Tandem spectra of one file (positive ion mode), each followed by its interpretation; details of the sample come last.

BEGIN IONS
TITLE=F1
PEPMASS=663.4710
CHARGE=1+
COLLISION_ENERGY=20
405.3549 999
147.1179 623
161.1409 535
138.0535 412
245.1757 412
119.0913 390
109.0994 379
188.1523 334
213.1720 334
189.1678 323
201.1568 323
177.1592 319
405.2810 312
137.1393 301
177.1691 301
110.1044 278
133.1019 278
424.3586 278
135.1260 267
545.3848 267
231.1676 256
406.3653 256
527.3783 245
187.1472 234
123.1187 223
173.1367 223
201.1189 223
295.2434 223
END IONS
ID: Ion formula C41H63N2O5+; adduct and structure open. This ion alone may not settle the call. Estimated probability 0.97. tR 180 s.
Fragment ions: 545.3848: C36H51NO3+• | 527.3783: C36H49NO2+• | 424.3586: C29H46NO+ | 406.3653: C26H48NO2+ | 405.3549: C23H49O5+ | 405.2810: C28H37O2+ | 295.2434: C22H31+ | 245.1757: C13H25O4+ | 187.1472: C14H19+ | 177.1592: C8H21N2O2+ | 147.1179: C11H15+ | 133.1019: C10H13+

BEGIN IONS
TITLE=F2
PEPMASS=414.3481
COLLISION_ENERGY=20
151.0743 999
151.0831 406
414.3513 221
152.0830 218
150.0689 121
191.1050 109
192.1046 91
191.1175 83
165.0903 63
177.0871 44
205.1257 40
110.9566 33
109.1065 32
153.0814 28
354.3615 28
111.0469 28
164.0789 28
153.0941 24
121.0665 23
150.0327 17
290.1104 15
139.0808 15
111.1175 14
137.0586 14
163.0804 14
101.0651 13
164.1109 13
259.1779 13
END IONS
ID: Unknown. tR 241 s.

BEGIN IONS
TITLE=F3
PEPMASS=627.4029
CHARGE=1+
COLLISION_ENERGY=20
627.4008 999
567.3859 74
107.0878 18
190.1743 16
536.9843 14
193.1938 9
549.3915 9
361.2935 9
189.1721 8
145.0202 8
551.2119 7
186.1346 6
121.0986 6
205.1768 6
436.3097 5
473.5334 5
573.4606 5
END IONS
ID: Ion C39H56NaO5+, likely [M+Na]+ of C39H56O5; structure open. This ion alone may not settle the call. Estimated probability 0.92. tR 178 s.
Fragment ions: 627.4008: C39H56NaO5+ (precursor) | 567.3859: C39H51O3+ (loss of H5NaO2) | 361.2935: C20H41O5+

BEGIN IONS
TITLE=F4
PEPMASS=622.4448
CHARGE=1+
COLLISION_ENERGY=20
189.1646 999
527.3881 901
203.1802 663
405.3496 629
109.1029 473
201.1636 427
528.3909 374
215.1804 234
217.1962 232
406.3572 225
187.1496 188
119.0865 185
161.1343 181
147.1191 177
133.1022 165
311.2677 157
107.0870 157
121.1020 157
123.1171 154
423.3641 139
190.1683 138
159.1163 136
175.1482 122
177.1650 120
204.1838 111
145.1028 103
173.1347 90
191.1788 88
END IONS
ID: Ion C39H60NO5+, likely [M+NH4]+ of C39H56O5; structure open. Estimated probability 0.98. tR 179 s.
Fragment ions: 527.3881: C37H51O2+ (loss of C2H9NO3) | 423.3641: C30H47O+ (loss of C9H13NO4) | 406.3572: C30H46+• | 405.3496: C30H45+ | 217.1962: C16H25+ | 215.1804: C16H23+ | 203.1802: C15H23+ | 201.1636: C15H21+ | 191.1788: C14H23+ | 189.1646: C14H21+ | 187.1496: C14H19+ | 177.1650: C13H21+ | 175.1482: C13H19+ | 159.1163: C12H15+ | 133.1022: C10H13+ | 123.1171: C9H15+ | 121.1020: C9H13+ | 119.0865: C9H11+

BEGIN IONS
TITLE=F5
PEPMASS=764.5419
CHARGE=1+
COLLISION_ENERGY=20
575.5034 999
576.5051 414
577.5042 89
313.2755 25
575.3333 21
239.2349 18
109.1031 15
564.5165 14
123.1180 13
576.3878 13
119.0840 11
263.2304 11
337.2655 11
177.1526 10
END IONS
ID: Fragments are those of a phosphatidylglycerol (or its isomer BMP). Mass fits PG 34:2, C40H75O10P, as [M+NH4]+. tR 237 s.
Fragment ions: 577.5042: C33H69O7+ (loss of C7H10NO3P) | 575.5034: C37H67O4+ (loss of C3H12NO6P)

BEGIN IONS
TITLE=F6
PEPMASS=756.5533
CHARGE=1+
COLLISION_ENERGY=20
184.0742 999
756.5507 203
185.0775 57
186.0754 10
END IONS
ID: Ion C42H79NO8P+, likely [M+H]+ of C42H78NO8P; structure open. Estimated probability 0.98. tR 241 s.
Fragment ions: 756.5507: C42H79NO8P+ (precursor) | 184.0742: C5H15NO4P+

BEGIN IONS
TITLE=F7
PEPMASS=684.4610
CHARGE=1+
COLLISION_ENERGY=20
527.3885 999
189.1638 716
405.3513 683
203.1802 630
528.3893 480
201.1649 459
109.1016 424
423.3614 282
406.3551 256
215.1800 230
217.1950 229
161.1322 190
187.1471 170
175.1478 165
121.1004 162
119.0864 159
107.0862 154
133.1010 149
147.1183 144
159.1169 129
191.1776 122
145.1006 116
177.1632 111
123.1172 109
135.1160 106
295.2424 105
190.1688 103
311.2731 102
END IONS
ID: Ion formula C44H62NO5+; adduct and structure open. Estimated probability 0.98. tR 207 s.
Fragment ions: 527.3885: C37H51O2+ (loss of C7H11NO3) | 423.3614: C30H47O+ | 405.3513: C30H45+ | 311.2731: C23H35+ | 295.2424: C22H31+ | 217.1950: C16H25+ | 215.1800: C16H23+ | 203.1802: C15H23+ | 201.1649: C15H21+ | 189.1638: C14H21+ | 187.1471: C14H19+ | 177.1632: C13H21+ | 175.1478: C13H19+ | 161.1322: C12H17+ | 159.1169: C12H15+ | 145.1006: C11H13+ | 135.1160: C10H15+ | 133.1010: C10H13+ | 123.1172: C9H15+ | 121.1004: C9H13+ | 119.0864: C9H11+ | 109.1016: C8H13+ | 107.0862: C8H11+

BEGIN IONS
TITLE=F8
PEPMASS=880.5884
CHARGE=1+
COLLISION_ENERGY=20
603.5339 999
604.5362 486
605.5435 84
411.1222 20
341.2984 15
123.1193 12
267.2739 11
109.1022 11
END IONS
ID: PI 36:2, C45H83O13P, [M+NH4]+; phosphatidylinositol by its class-specific fragments. tR 250 s.
Fragment ions: 603.5339: C39H71O4+

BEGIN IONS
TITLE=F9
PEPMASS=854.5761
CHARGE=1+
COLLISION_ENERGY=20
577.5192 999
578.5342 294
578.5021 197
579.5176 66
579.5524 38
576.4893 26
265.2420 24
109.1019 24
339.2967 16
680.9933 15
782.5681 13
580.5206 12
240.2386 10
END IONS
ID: phosphatidylinositol; PI 34:1; C43H81O13P; [M+NH4]+. tR 244 s.
Fragment ions: 579.5176: C40H67O2+ | 577.5192: C37H69O4+

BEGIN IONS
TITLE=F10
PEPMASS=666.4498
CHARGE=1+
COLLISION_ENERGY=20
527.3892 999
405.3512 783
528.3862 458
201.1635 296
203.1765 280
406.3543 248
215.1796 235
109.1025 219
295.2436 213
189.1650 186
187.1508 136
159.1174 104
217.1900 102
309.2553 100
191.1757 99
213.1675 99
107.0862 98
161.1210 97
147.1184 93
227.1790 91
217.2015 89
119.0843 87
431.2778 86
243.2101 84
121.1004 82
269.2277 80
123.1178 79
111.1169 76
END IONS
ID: Ion formula C44H60NO4+; adduct and structure open. Estimated probability 0.98. tR 207 s.
Fragment ions: 528.3862: C36H50NO2+ (loss of C8H10O2) | 527.3892: C37H51O2+ (loss of C7H9NO2) | 405.3512: C30H45+ | 309.2553: C23H33+ | 295.2436: C22H31+ | 269.2277: C20H29+ | 243.2101: C18H27+ | 227.1790: C17H23+ | 215.1796: C16H23+ | 201.1635: C15H21+ | 189.1650: C14H21+ | 159.1174: C12H15+ | 123.1178: C9H15+ | 121.1004: C9H13+ | 119.0843: C9H11+ | 111.1169: C8H15+ | 107.0862: C8H11+

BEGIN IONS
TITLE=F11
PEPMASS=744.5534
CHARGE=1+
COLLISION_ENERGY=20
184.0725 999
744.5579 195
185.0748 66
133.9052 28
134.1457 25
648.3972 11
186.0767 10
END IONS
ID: Ion formula C41H79NO8P+; adduct and structure open. Estimated probability 1.00. tR 242 s.
Fragment ions: 744.5579: C41H79NO8P+ (precursor) | 184.0725: C5H15NO4P+

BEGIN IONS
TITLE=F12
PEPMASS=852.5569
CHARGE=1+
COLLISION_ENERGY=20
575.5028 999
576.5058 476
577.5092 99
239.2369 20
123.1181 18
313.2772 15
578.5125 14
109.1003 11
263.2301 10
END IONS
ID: phosphatidylinositol; PI 34:2; C43H79O13P; [M+NH4]+. Sum composition; the individual chains are not resolved. tR 230 s.
Fragment ions: 575.5028: C37H67O4+

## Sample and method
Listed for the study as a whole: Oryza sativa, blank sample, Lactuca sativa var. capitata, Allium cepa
Acquired on: Waters Xevo G2 Q-Tof
Run details: tissue: seed; organism: Cucurbita maxima
Title: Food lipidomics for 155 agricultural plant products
